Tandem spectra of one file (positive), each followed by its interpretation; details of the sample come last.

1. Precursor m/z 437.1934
437.193 (100.0) = precursor
405.167 (21.9) = C23H26NaO5+ (CH4O lost)
277.107 (5.1) = C15H17O5+
350.916 (4.2)
141.858 (3.8)
80.988 (3.5)
Call: The ion is C24H30NaO6+. Confidence 0.91. Eluted at 9.2 min.
Ranked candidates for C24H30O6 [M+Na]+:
  COC12CC3(C)C(C4=CC(=O)OC4)CCC3(O)C3CCC4=CC(=O)CCC4(CO1)C32, p=0.12
  none of these, p=0.88

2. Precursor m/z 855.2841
439.137 (100.0) = C22H24NaO8+
254.018 (14.2) = C12H7NaO5+•
440.141 (12.2)
255.026 (10.3) = C12H8NaO5+
238.995 (8.9)
207.100 (7.2) = C10H16NaO3+
83.049 (6.2) = C5H7O+
339.084 (4.8) = C17H16NaO6+
Call: The ion is C44H48NaO16+. Confidence 1.00. Eluted at 8.9 min.

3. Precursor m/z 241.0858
241.086 (100.0) = precursor
121.028 (95.5) = C7H5O2+
147.044 (33.0) = C9H7O2+ (C6H6O lost)
226.063 (13.4) = C14H10O3+•
195.080 (12.2) = C14H11O+ (CH2O2 lost)
223.076 (10.8) = C15H11O2+ (H2O lost)
177.956 (5.5)
122.032 (4.8)
95.049 (4.7) = C6H7O+
Call: The ion is C15H13O3+. Class: Linear 1,3-diarylpropanoids. Confidence 1.00. Eluted at 8.8 min.

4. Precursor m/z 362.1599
227.071 (100.0) = C14H11O3+
83.049 (91.0) = C5H7O+
187.039 (32.2) = C11H7O3+
55.055 (25.6) = C4H7+
245.080 (12.6) = C14H13O4+
327.123 (9.0) = C19H19O5+ (H2O + NH3 lost)
228.074 (7.4)
Call: The ion is C19H24NO6+. Confidence 1.00. Eluted at 9.3 min.

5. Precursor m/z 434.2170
231.029 (100.0) = C12H7O5+
269.081 (73.7)
203.034 (32.8) = C11H7O4+
83.049 (27.0) = C5H7O+
201.018 (18.9)
299.091 (12.9)
241.086 (12.8) = C15H13O3+
287.091 (12.6) = C16H15O5+
85.065 (12.2) = C5H9O+
371.149 (12.0) = C21H23O6+ (C2H9NO lost)
169.122 (11.7) = C10H17O2+
227.070 (11.5) = C14H11O3+
167.107 (10.0) = C10H15O2+
233.045 (9.1) = C12H9O5+
199.075 (8.9) = C13H11O2+
232.032 (7.3)
270.084 (7.1)
55.055 (6.4) = C4H7+
57.070 (4.9) = C4H9+
199.039 (4.2) = C12H7O3+
399.144 (4.1)
Call: Likely formula C23H28O7 ([M+NH4]+, ion C23H32NO7+). Confidence 0.99. Eluted at 8.9 min.
Ranked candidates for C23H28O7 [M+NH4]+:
  CCOC(C)(C)C(COc1c2occc2cc2ccc(=O)oc12)OC(=O)CC(C)C (in silico), p=0.16
  none of these, p=0.84

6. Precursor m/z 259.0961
259.096 (100.0) = precursor
241.086 (59.8) = C15H13O3+ (H2O lost)
95.049 (59.7) = C6H7O+
185.096 (57.0) = C13H13O+ (C2H2O3 lost)
213.091 (52.7) = C14H13O2+ (CH2O2 lost)
157.101 (51.7) = C12H13+
231.102 (47.6) = C14H15O3+ (CO lost)
67.055 (38.3) = C5H7+
175.075 (37.3) = C11H11O2+ (C4H4O2 lost)
142.078 (36.0) = C11H10+•
203.107 (30.8) = C13H15O2+ (C2O2 lost)
143.086 (28.1) = C11H11+
129.070 (28.1) = C10H9+
203.071 (26.9) = C12H11O3+ (C3H4O lost)
195.081 (25.9) = C14H11O+ (CH2O2 + H2O lost)
171.080 (22.6) = C12H11O+ (C3H4O3 lost)
167.085 (21.0) = C13H11+ (C2H4O4 lost)
128.062 (20.6) = C10H8+•
170.073 (18.3) = C12H10O+•
223.075 (17.9) = C15H11O2+ (2 H2O lost)
161.096 (17.4) = C11H13O+ (C4H2O3 lost)
123.044 (17.3) = C7H7O2+
Call: The ion is C15H15O4+. Confidence 1.00. Eluted at 9.1 min.

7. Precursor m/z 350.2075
171.113 (100.0) = C8H15N2O2+
152.107 (69.7) = C9H14NO+
86.060 (48.8) = C4H8NO+
58.066 (34.7) = C3H8N+
199.108 (33.2) = C9H15N2O3+
332.197 (19.3) = C18H26N3O3+ (H2O lost)
237.160 (18.7) = C13H21N2O2+
117.070 (15.5) = C9H9+
90.977 (12.2)
350.207 (11.3) = precursor
91.054 (4.1) = C7H7+
Call: The ion is C18H28N3O4+. Class: Carboxylic acids and derivatives. Confidence 1.00. Eluted at 9.4 min.

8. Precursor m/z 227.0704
227.071 (100.0) = precursor
199.039 (12.3) = C12H7O3+ (C2H4 lost)
199.075 (10.3) = C13H11O2+ (CO lost)
171.081 (3.9) = C12H11O+ (C2O2 lost)
163.940 (3.8)
143.086 (3.6) = C11H11+ (C3O3 lost)
181.951 (2.0)
128.062 (1.9) = C10H8+•
90.977 (1.9)
159.044 (1.8) = C10H7O2+ (C4H4O lost)
128.951 (1.7)
155.086 (1.5) = C12H11+ (C2O3 lost)
185.060 (1.3) = C12H9O2+ (C2H2O lost)
184.052 (1.3) = C12H8O2+•
171.044 (1.2) = C11H7O2+ (C3H4O lost)
186.956 (1.2)
181.064 (1.2) = C13H9O+ (CH2O2 lost)
153.070 (1.2) = C12H9+ (C2H2O3 lost)
212.047 (1.0)
200.042 (0.9)
146.961 (0.8)
105.935 (0.7)
Call: Best ion formula, uncertain: C14H11O3+. Confidence 0.62. Eluted at 9.3 min.

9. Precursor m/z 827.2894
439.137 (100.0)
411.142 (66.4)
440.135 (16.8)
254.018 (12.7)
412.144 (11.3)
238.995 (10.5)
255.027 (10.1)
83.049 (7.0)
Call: Unknown. Eluted at 8.9 min.

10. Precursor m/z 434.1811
231.029 (100.0) = C12H7O5+ (*Oc1c2occc2c(OC)c2ccc(=O)oc12)
83.049 (27.9) = C5H7O+ (*C(=O)C(C)=CC)
299.091 (14.6) = C17H15O5+
167.107 (9.5) = C10H15O2+
233.044 (9.3) = C12H9O5+ (*Oc1c2occc2c(OC)c2ccc(=O)oc12)
55.055 (7.3) = C4H7+ (*C(C)=CC)
232.032 (5.7)
269.080 (5.2)
399.144 (4.1)
Call: [3-hydroxy-1-(4-methoxy-7-oxofuro[3,2-g]chromen-9-yl)oxy-3-methylbutan-2-yl] (E)-2-methylbut-2-enoate, C22H24O8, [M+NH4]+, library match (level 2). SMILES CC=C(C)C(=O)OC(COc1c2occc2c(OC)c2ccc(=O)oc12)C(C)(C)O. Eluted at 9.0 min.

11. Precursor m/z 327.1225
227.070 (100.0) = C14H11O3+
229.086 (42.4) = C14H13O3+ (C5H6O2 lost)
83.049 (28.9) = C5H7O+
165.092 (26.6) = C10H13O2+
98.984 (20.6)
123.044 (8.4) = C7H7O2+
203.070 (8.1) = C12H11O3+
228.074 (7.6)
175.112 (7.5) = C12H15O+
263.903 (6.9)
55.055 (6.8) = C4H7+
309.149 (6.4)
163.039 (6.3) = C9H7O3+
241.039 (5.3)
227.091 (5.0) = C11H15O5+
135.044 (4.9) = C8H7O2+
290.225 (4.6)
121.029 (4.5) = C7H5O2+
189.057 (4.5)
219.171 (4.2)
89.001 (4.2)
85.065 (4.2) = C5H9O+
Call: The ion is C19H19O5+. Confidence 0.98. Eluted at 9.2 min.

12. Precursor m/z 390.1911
227.071 (100.0) = C14H11O3+
83.049 (81.8) = C5H7O+
149.024 (53.5) = C8H5O3+
187.039 (30.0) = C11H7O3+
55.055 (22.2) = C4H7+
327.123 (6.7) = C19H19O5+ (C2H9NO lost)
245.081 (6.7) = C14H13O4+
57.070 (6.5) = C4H9+
340.821 (5.5)
71.086 (4.7) = C5H11+
167.034 (4.5) = C8H7O4+
191.177 (4.0)
Call: The ion is C21H28NO6+. Confidence 1.00. Eluted at 9.3 min.

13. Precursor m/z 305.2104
287.200 (100.0) = C19H27O2+ (H2O lost)
203.180 (91.4)
201.164 (40.1) = C15H21+
227.180 (39.7) = C17H23+ (C2H6O3 lost)
107.086 (38.1) = C8H11+
145.102 (28.7) = C11H13+
159.117 (27.3) = C12H15+
251.179 (24.5) = C19H23+ (3 H2O lost)
269.190 (21.1) = C19H25O+ (2 H2O lost)
305.210 (21.1) = precursor
121.101 (18.9) = C9H13+
147.117 (18.5) = C11H15+
95.086 (18.0) = C7H11+
81.070 (17.1) = C6H9+
191.107 (16.8) = C12H15O2+
161.133 (15.9) = C12H17+
288.204 (15.6)
173.133 (14.3) = C13H17+
175.148 (14.3) = C13H19+
245.190 (14.2) = C17H25O+ (C2H4O2 lost)
135.117 (14.0) = C10H15+
93.070 (13.5) = C7H9+
Call: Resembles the [M+H]+ spectrum of 4-hydroxy-6-[2-(2-methyl-1,2,4a,5,6,7,8,8a-octahydronaphthalen-1-yl)ethyl]oxan-2-one (CC1C=CC2CCCCC2C1CCC1CC(O)CC(=O)O1, m/z 293.2111); the precursor differs by +C. Formula C19H28O3, [M+H]+. The link is tentative. Eluted at 9.2 min.

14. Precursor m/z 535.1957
259.097 (100.0) = C15H15O4+
231.102 (50.9) = C14H15O3+
213.091 (44.3) = C14H13O2+
203.070 (39.7) = C12H11O3+
203.107 (37.3) = C13H15O2+
95.049 (36.9) = C6H7O+
241.086 (35.9) = C15H13O3+
185.096 (34.5) = C13H13O+
175.076 (32.5) = C11H11O2+
157.102 (23.4) = C12H13+
67.055 (9.7) = C5H7+
199.075 (9.6) = C13H11O2+
217.087 (8.1) = C13H13O3+
143.086 (6.8) = C11H11+
162.067 (6.7)
142.078 (6.3)
189.055 (5.6) = C11H9O3+
204.111 (5.6)
151.039 (5.5) = C8H7O3+
102.991 (5.4)
Call: The ion is C30H31O9+. Class: Naphthopyrans. Confidence 0.98. Eluted at 9.0 min.

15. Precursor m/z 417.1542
231.029 (100.0) = C12H7O5+ (*Oc1c2occc2c(OC)c2ccc(=O)oc12)
83.049 (27.6) = C5H7O+ (*C(=O)C(C)=CC)
233.044 (10.7) = C12H9O5+ (*Oc1c2occc2c(OC)c2ccc(=O)oc12)
55.055 (8.2) = C4H7+ (*C(C)=CC)
232.032 (7.0)
299.091 (7.0) = C17H15O5+
167.107 (7.0) = C10H15O2+
203.034 (4.1) = C11H7O4+
Call: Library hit: [3-hydroxy-1-(4-methoxy-7-oxofuro[3,2-g]chromen-9-yl)oxy-3-methylbutan-2-yl] (E)-2-methylbut-2-enoate; C22H24O8; [M+H]+; CC=C(C)C(=O)OC(COc1c2occc2c(OC)c2ccc(=O)oc12)C(C)(C)O. Eluted at 8.8 min.

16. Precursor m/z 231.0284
231.029 (100.0) = precursor
175.039 (67.0) = C10H7O3+ (C2O2 lost)
203.034 (40.2) = C11H7O4+ (CO lost)
188.010 (4.5)
175.075 (3.9)
157.101 (3.6)
147.045 (2.8) = C9H7O2+ (C3O3 lost)
190.988 (2.7)
Call: The ion is C12H7O5+. Confidence 1.00. Eluted at 9.0 min.

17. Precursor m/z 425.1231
397.129 (100.0) = C22H21O7+ (CO lost)
219.065 (30.3) = C12H11O4+
425.124 (30.0) = precursor
398.133 (15.4)
337.108 (12.8) = C20H17O5+ (C3H4O3 lost)
149.060 (12.5) = C9H9O2+
381.134 (10.3) = C22H21O6+ (CO2 lost)
351.125 (7.9)
407.112 (7.7) = C23H19O7+ (H2O lost)
365.103 (7.2) = C21H17O6+ (C2H4O2 lost)
81.070 (7.1) = C6H9+
189.055 (6.6) = C11H9O3+
367.080 (4.9)
Call: The ion is C23H21O8+. Class: Isoflavonoids. Confidence 1.00. Eluted at 9.0 min.

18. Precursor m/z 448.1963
231.029 (100.0) = C12H7O5+
83.049 (27.4) = C5H7O+
299.091 (17.5) = C17H15O5+
167.107 (11.1) = C10H15O2+
233.045 (11.0) = C12H9O5+
55.055 (7.1) = C4H7+
232.032 (6.3)
399.144 (6.1) = C22H23O7+ (CH7NO lost)
Call: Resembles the [M+NH4]+ spectrum of [3-hydroxy-1-(4-methoxy-7-oxofuro[3,2-g]chromen-9-yl)oxy-3-methylbutan-2-yl] (E)-2-methylbut-2-enoate (CC=C(C)C(=O)OC(COc1c2occc2c(OC)c2ccc(=O)oc12)C(C)(C)O, m/z 434.1809); the precursor differs by +CH2. Formula C23H26O8, [M+NH4]+. Probably one more CH2 (methylated form or homolog); the site is not known. The scaffold is a hypothesis. Eluted at 9.0 min.

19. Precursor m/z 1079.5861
86.060 (100.0) = C4H8NO+
145.097 (16.1) = C6H13N2O2+
100.075 (15.3) = C5H10NO+
84.045 (11.7) = C4H6NO+
305.112 (11.1) = C15H17N2O5+
308.122 (10.7)
259.109 (10.2)
255.096 (8.8)
195.077 (8.2) = C9H11N2O3+
167.081 (5.0) = C8H11N2O2+
68.050 (4.7)
185.091 (4.5) = C8H13N2O3+
131.082 (4.4) = C5H11N2O2+
449.165 (4.1)
213.088 (4.0)
Call: Level 3: C51H82N8O17 | [M+H]+ | Pneumocandin A0 or isomer | OC(C)C1N=C(O)C(N=C(O)CCCCCCCCC(C)CC(C)CC)CC(O)C(O)N=C(O)C2C(O)C(C)CN2C(=O)C(C(O)CC(=N)O)N=C(O)C(C(O)C(O)c2ccc(O)cc2)N=C(O)C2CC(O)CN2C1=O Chain isomers are possible. Eluted at 8.9 min.

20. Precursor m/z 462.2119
231.029 (100.0) = C12H7O5+
83.049 (29.6) = C5H7O+
299.091 (20.9) = C17H15O5+
167.107 (15.6) = C10H15O2+
233.044 (13.0) = C12H9O5+
399.144 (8.8) = C22H23O7+ (C2H9NO lost)
232.032 (6.7)
55.055 (6.0) = C4H7+
317.102 (4.9) = C17H17O6+
Call: Likely formula C24H28O8 ([M+NH4]+, ion C24H32NO8+). Confidence 0.99. Eluted at 8.9 min.
Ranked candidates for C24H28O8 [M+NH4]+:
  CC=C(C)C(=O)OC(COc1c2occc2c(OC)c2ccc(=O)oc12)C(C)(C)OCC (in silico), p=0.20
  none of these, p=0.80

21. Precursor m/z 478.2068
231.029 (100.0) = C12H7O5+
83.049 (25.3) = C5H7O+
299.091 (20.2) = C17H15O5+
62.060 (17.3)
167.107 (13.8) = C10H15O2+
233.045 (13.8) = C12H9O5+
399.146 (8.9) = C22H23O7+ (C2H9NO2 lost)
232.032 (6.9)
55.055 (6.6) = C4H7+
317.101 (5.6) = C17H17O6+
Call: Likely formula C24H28O9 ([M+NH4]+, ion C24H32NO9+). Confidence 0.98. Eluted at 9.0 min.

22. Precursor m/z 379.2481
301.216 (100.0) = C20H29O2+ (C2H6O3 lost)
283.205 (30.0) = C20H27O+ (C2H8O4 lost)
361.238 (28.0) = C22H33O4+ (H2O lost)
95.086 (25.5) = C7H11+
175.112 (24.4) = C12H15O+
379.248 (24.0) = precursor
109.101 (23.1) = C8H13+
159.117 (23.0) = C12H15+
203.143 (22.6) = C14H19O+
135.081 (21.4) = C9H11O+
107.086 (21.2) = C8H11+
81.070 (21.2) = C6H9+
319.227 (19.6) = C20H31O3+ (C2H4O2 lost)
185.133 (18.0) = C14H17+
123.117 (17.0) = C9H15+
255.211 (16.9) = C19H27+
145.101 (16.7) = C11H13+
99.080 (16.4) = C6H11O+
173.133 (16.3) = C13H17+
161.096 (15.9) = C11H13O+
259.206 (15.9) = C18H27O+
121.065 (15.7) = C8H9O+
Call: C22H34O5, seen as [M+H]+. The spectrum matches 5-[5-(acetyloxymethyl)-1,2,4a-trimethyl-7-oxo-3,4,8,8a-tetrahydro-2H-naphthalen-1-yl]-3-methylpentanoic acid, CC(=O)OCC1=CC(=O)CC2C1(C)CCC(C)C2(C)CCC(C)CC(=O)O (MSI level 2). Eluted at 9.3 min.

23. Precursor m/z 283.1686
283.169 (100.0) = precursor
187.112 (58.4) = C13H15O+ (C6H8O lost)
81.034 (29.9) = C5H5O+
131.086 (18.5) = C10H11+
159.081 (17.7) = C11H11O+
117.070 (16.8) = C9H9+
81.070 (16.8) = C6H9+
157.102 (15.0) = C12H13+
141.071 (14.0) = C11H9+
155.086 (12.1) = C12H11+
265.161 (10.8)
183.118 (10.2)
181.102 (9.6) = C14H13+
95.086 (9.6) = C7H11+
167.086 (9.4) = C13H11+
95.049 (9.3) = C6H7O+
195.118 (9.2) = C15H15+ (C4H8O2 lost)
169.101 (9.1) = C13H13+
143.086 (8.9) = C11H11+
248.084 (8.8)
145.101 (8.4) = C11H13+
69.070 (5.7) = C5H9+
Call: The ion is C19H23O2+. Confidence 0.99. Eluted at 9.5 min.

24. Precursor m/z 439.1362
439.136 (100.0) = precursor
254.018 (28.1) = C12H7NaO5+•
238.995 (23.5)
255.026 (19.4) = C12H8NaO5+
83.049 (17.2) = C5H7O+
207.099 (10.0) = C10H16NaO3+
339.084 (9.0) = C17H16NaO6+
55.055 (3.3) = C4H7+
185.117 (3.1) = C10H17O3+
193.084 (2.9) = C9H14NaO3+
167.107 (1.3) = C10H15O2+
239.999 (1.3)
Call: The ion is C22H24NaO8+. Confidence 1.00. Eluted at 9.0 min.

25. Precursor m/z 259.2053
259.205 (100.0) = precursor
203.144 (13.0) = C14H19O+ (C4H8 lost)
175.112 (11.7) = C12H15O+ (C6H12 lost)
189.128 (10.8) = C13H17O+ (C5H10 lost)
241.195 (9.3) = C18H25+ (H2O lost)
109.102 (7.8) = C8H13+
231.210 (6.1) = C17H27+ (CO lost)
135.081 (5.6) = C9H11O+
149.133 (5.6) = C11H17+
95.086 (5.6) = C7H11+
207.876 (4.7)
133.101 (4.6) = C10H13+
190.988 (4.2)
83.049 (4.1) = C5H7O+
121.101 (4.1) = C9H13+
161.133 (3.7) = C12H17+ (C6H10O lost)
83.086 (3.5) = C6H11+
185.133 (3.4) = C14H17+ (C4H10O lost)
161.097 (3.1) = C11H13O+ (C7H14 lost)
235.914 (3.1)
57.071 (2.8) = C4H9+
225.888 (2.8)
Call: The ion is C18H27O+. Confidence 0.99. Eluted at 9.5 min.

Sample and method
Mass spectrometer: Q-Exactive plus
Preparation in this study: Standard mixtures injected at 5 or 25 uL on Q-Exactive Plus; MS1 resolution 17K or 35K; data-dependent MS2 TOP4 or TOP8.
Method: MS1 resolution 35K, TOP4
Dose: concentration level 2
Run type: standard
Material: NIH standard mixture
Title: MassFuser evaluation - NIH and NIST datasets
